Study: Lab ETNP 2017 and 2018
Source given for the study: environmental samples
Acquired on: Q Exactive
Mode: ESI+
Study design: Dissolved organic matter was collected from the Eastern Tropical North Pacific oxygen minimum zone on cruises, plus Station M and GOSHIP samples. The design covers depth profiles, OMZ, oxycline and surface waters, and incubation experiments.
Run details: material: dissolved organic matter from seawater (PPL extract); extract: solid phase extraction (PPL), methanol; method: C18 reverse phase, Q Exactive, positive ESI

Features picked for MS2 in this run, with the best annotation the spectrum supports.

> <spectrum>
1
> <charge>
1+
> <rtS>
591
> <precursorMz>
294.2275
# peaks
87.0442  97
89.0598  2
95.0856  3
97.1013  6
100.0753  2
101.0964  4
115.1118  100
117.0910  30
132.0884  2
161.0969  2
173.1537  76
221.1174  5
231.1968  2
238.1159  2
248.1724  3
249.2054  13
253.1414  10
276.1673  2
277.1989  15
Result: Ion C14H32NO5+, likely [M+NH4]+ of C14H28O5; structure open.
Peak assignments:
- 87.0442 C4H7O2+
- 97.1013 C7H13+
- 115.1118 C7H15O+
- 117.0910 C6H13O2+
- 173.1537 C10H21O2+
- 249.2054 C13H29O4+ (CH3NO lost)
Structure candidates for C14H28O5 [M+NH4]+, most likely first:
- 9% 2-[2-(2-butoxypropoxy)propoxy]propyl formate, CCCCOC(C)COC(C)COC(C)COC=O
- 7% CCCCOCC(C)OCC(C)OCC(C)OC=O (in silico)
- 3% CCCCOCCCOCCCOCCCOC=O (in silico)
- 3% 2-[2-(2-butan-2-yloxypropoxy)propoxy]propyl formate, CCC(C)OC(C)COC(C)COC(C)COC=O
- 78% not listed

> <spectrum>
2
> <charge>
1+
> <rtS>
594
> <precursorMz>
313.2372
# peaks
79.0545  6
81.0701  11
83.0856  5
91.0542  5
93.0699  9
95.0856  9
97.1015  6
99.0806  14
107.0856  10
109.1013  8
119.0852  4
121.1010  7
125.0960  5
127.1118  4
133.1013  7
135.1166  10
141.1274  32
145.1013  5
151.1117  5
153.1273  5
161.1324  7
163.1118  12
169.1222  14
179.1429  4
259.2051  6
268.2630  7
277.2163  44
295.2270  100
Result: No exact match. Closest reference: FA 18:2;O ([M+H]+ 297.2424), shifted by +15.9949 (+O). Ion C18H33O4+, neutral C18H32O4. Most simply an extra oxygen (hydroxylated or oxidized form), position undetermined. Treat the relationship as a lead only.
Peak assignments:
- 79.0545 C6H7+
- 81.0701 C6H9+
- 83.0856 C6H11+
- 93.0699 C7H9+
- 95.0856 C7H11+
- 97.1015 C7H13+
- 99.0806 C6H11O+
- 107.0856 C8H11+
- 109.1013 C8H13+
- 119.0852 C9H11+
- 121.1010 C9H13+
- 125.0960 C8H13O+
- 127.1118 C8H15O+
- 133.1013 C10H13+
- 135.1166 C10H15+
- 145.1013 C11H13+
- 151.1117 C10H15O+
- 153.1273 C10H17O+
- 161.1324 C12H17+
- 163.1118 C11H15O+
- 169.1222 C10H17O2+
- 179.1429 C12H19O+
- 259.2051 C18H27O+ (3 H2O lost)
- 277.2163 C18H29O2+ (2 H2O lost)
- 295.2270 C18H31O3+ (H2O lost)

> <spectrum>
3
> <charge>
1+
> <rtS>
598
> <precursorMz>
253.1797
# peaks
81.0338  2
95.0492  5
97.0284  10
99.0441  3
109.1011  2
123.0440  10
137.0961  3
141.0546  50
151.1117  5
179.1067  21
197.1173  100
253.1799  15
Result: Ion C15H25O3+, likely [M+H]+ of C15H24O3; structure open.
Peak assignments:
- 95.0492 C6H7O+
- 97.0284 C5H5O2+
- 123.0440 C7H7O2+
- 141.0546 C7H9O3+
- 151.1117 C10H15O+
- 179.1067 C11H15O2+ (C4H10O lost)
- 197.1173 C11H17O3+ (C4H8 lost)
- 253.1799 precursor
Structure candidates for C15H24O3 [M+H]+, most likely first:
- 9% 5,7-ditert-butyl-8-oxabicyclo[3.2.1]octane-3,6-dione, CC(C)(C)C1C(=O)C2(C(C)(C)C)CC(=O)CC1O2
- 4% CC(C)(C)CC(=O)C=CC=CC(=O)OC(C)(C)C (in silico)
- 87% not listed

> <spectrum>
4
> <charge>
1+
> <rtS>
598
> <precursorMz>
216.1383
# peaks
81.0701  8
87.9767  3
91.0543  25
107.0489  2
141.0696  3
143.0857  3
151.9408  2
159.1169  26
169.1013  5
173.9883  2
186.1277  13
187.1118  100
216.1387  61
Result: Ion C14H18NO+, likely [M+H]+ of C14H17NO; structure open.
Peak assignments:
- 81.0701 C6H9+
- 91.0543 C7H7+
- 159.1169 C12H15+ (C2H3NO lost)
- 169.1013 C13H13+ (CH5NO lost)
- 186.1277 C13H16N+ (CH2O lost)
- 187.1118 C13H15O+ (CH3N lost)
- 216.1387 precursor

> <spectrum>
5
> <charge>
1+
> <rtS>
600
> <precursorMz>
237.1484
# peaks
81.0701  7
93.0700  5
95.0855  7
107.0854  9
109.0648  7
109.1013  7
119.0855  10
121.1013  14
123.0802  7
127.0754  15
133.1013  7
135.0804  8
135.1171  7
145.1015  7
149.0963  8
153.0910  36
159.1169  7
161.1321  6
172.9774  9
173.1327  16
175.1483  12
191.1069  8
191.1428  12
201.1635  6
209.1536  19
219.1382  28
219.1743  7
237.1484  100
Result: Composition C14H21O3+; not identified further.
Peak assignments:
- 81.0701 C6H9+
- 93.0700 C7H9+
- 95.0855 C7H11+
- 107.0854 C8H11+
- 109.0648 C7H9O+
- 109.1013 C8H13+
- 119.0855 C9H11+
- 121.1013 C9H13+
- 123.0802 C8H11O+
- 127.0754 C7H11O2+
- 133.1013 C10H13+
- 135.0804 C9H11O+
- 135.1171 C10H15+
- 145.1015 C11H13+ (C3H8O3 lost)
- 149.0963 C10H13O+ (C4H8O2 lost)
- 153.0910 C9H13O2+ (C5H8O lost)
- 159.1169 C12H15+ (C2H6O3 lost)
- 161.1321 C12H17+ (C2H4O3 lost)
- 173.1327 C13H17+ (CH2O2 + H2O lost)
- 175.1483 C13H19+ (CH2O3 lost)
- 191.1069 C12H15O2+ (C2H6O lost)
- 191.1428 C13H19O+ (CH2O2 lost)
- 209.1536 C13H21O2+ (CO lost)
- 219.1382 C14H19O2+ (H2O lost)
- 237.1484 precursor

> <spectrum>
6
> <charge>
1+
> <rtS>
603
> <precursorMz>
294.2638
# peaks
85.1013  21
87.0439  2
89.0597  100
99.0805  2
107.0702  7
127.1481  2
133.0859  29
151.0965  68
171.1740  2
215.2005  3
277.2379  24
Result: Ion C15H36NO4+, likely [M+NH4]+ of C15H32O4; structure open. Class: Organooxygen compounds.
Peak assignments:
- 85.1013 C6H13+
- 107.0702 C4H11O3+
- 151.0965 C6H15O4+
- 277.2379 C15H33O4+ (NH3 lost)
Structure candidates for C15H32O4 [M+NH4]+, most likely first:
- 45% 2-[2-(2-nonoxyethoxy)ethoxy]ethanol, CCCCCCCCCOCCOCCOCCO
- 4% 2-[2-[2-(7-methyloctoxy)ethoxy]ethoxy]ethanol, CC(C)CCCCCCOCCOCCOCCO
- 51% not listed

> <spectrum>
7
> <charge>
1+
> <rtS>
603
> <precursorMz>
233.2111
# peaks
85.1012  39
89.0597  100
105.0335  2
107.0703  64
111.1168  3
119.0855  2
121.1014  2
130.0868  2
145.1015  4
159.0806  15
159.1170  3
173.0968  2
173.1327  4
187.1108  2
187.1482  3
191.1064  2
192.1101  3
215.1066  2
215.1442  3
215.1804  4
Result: Ion C13H29O3+, likely [M+H]+ of C13H28O3; structure open.
Peak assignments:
- 85.1012 C6H13+
- 107.0703 C4H11O3+
Structure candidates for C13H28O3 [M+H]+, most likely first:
- 27% 2-(2-nonoxyethoxy)ethanol, CCCCCCCCCOCCOCCO
- 10% 2-[2-(7-methyloctoxy)ethoxy]ethanol, CC(C)CCCCCCOCCOCCO
- 63% not listed

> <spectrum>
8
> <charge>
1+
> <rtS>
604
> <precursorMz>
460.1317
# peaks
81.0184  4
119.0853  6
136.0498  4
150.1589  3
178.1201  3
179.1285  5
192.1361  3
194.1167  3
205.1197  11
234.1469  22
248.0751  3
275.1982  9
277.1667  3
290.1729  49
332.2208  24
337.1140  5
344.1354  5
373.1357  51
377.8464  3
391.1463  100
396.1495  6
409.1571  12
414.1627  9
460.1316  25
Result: No annotation.

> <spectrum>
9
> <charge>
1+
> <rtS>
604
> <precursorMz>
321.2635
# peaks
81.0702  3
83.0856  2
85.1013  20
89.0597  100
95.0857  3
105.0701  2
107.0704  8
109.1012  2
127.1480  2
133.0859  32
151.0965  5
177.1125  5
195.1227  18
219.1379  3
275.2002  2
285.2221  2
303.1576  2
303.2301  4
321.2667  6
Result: Ion C17H37O5+, likely [M+H]+ of C17H36O5; structure open. Class: Organooxygen compounds.
Peak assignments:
- 85.1013 C6H13+
- 107.0704 C4H11O3+
- 151.0965 C6H15O4+
- 195.1227 C8H19O5+
- 321.2667 precursor
Structure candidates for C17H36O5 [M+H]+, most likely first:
- 49% 2-[2-[2-(2-nonoxyethoxy)ethoxy]ethoxy]ethanol, CCCCCCCCCOCCOCCOCCOCCO
- 4% 2-[2-[2-[2-(7-methyloctoxy)ethoxy]ethoxy]ethoxy]ethanol, CC(C)CCCCCCOCCOCCOCCOCCO
- 4% 2-[2-[2-[2-(2-methyloctoxy)ethoxy]ethoxy]ethoxy]ethanol, CCCCCCC(C)COCCOCCOCCOCCO
- 4% 2-[2-[2-[2-(3-methyloctoxy)ethoxy]ethoxy]ethoxy]ethanol, CCCCCC(C)CCOCCOCCOCCOCCO
- 3% 2-[2-[2-[2-(6-methyloctoxy)ethoxy]ethoxy]ethoxy]ethanol, CCC(C)CCCCCOCCOCCOCCOCCO
- 36% not listed

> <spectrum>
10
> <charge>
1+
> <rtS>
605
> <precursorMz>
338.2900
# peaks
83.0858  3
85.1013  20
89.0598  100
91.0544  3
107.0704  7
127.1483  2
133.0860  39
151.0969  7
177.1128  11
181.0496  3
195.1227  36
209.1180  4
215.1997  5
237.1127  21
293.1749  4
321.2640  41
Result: Ion C17H40NO5+, likely [M+NH4]+ of C17H36O5; structure open.
Peak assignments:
- 85.1013 C6H13+
- 107.0704 C4H11O3+
- 151.0969 C6H15O4+
- 195.1227 C8H19O5+
- 321.2640 C17H37O5+ (NH3 lost)
Structure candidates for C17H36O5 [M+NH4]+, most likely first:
- 34% 2-[2-[2-(2-nonoxyethoxy)ethoxy]ethoxy]ethanol, CCCCCCCCCOCCOCCOCCOCCO
- 6% 2-[2-[2-[2-(7-methyloctoxy)ethoxy]ethoxy]ethoxy]ethanol, CC(C)CCCCCCOCCOCCOCCOCCO
- 60% not listed

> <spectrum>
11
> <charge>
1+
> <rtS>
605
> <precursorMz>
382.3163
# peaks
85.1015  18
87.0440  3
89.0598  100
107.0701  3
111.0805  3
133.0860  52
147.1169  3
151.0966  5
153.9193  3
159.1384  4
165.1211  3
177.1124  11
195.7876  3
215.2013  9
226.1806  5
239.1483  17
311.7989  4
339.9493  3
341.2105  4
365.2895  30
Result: Ion C19H44NO6+, likely [M+NH4]+ of C19H40O6; structure open. Class: Organooxygen compounds.
Peak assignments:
- 85.1015 C6H13+
- 89.0598 C4H9O2+
- 133.0860 C6H13O3+
- 151.0966 C6H15O4+
- 177.1124 C8H17O4+
- 239.1483 C10H23O6+
- 365.2895 C19H41O6+ (NH3 lost)
Structure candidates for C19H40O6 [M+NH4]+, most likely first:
- 30% 3,6,9,12,15-Pentaoxatetracosan-1-ol, CCCCCCCCCOCCOCCOCCOCCOCCO
- 5% CC(C)CCCCCCOCCOCCOCCOCCOCCO
- 3% CCCCCC(C)CCOCCOCCOCCOCCOCCO
- 62% not listed

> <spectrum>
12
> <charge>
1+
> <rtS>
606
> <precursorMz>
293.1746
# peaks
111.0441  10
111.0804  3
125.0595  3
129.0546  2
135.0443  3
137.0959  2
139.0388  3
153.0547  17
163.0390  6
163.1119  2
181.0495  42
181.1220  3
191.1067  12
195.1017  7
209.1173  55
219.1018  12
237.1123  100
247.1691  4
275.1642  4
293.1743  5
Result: Composition C17H25O4+; not identified further.
Peak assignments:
- 111.0441 C6H7O2+
- 153.0547 C8H9O3+
- 163.0390 C9H7O3+
- 181.0495 C9H9O4+
- 191.1067 C12H15O2+
- 195.1017 C11H15O3+ (C6H10O lost)
- 209.1173 C12H17O3+ (C5H8O lost)
- 219.1018 C13H15O3+ (C4H10O lost)
- 237.1123 C13H17O4+ (C4H8 lost)
- 247.1691 C16H23O2+ (CH2O2 lost)
- 293.1743 precursor
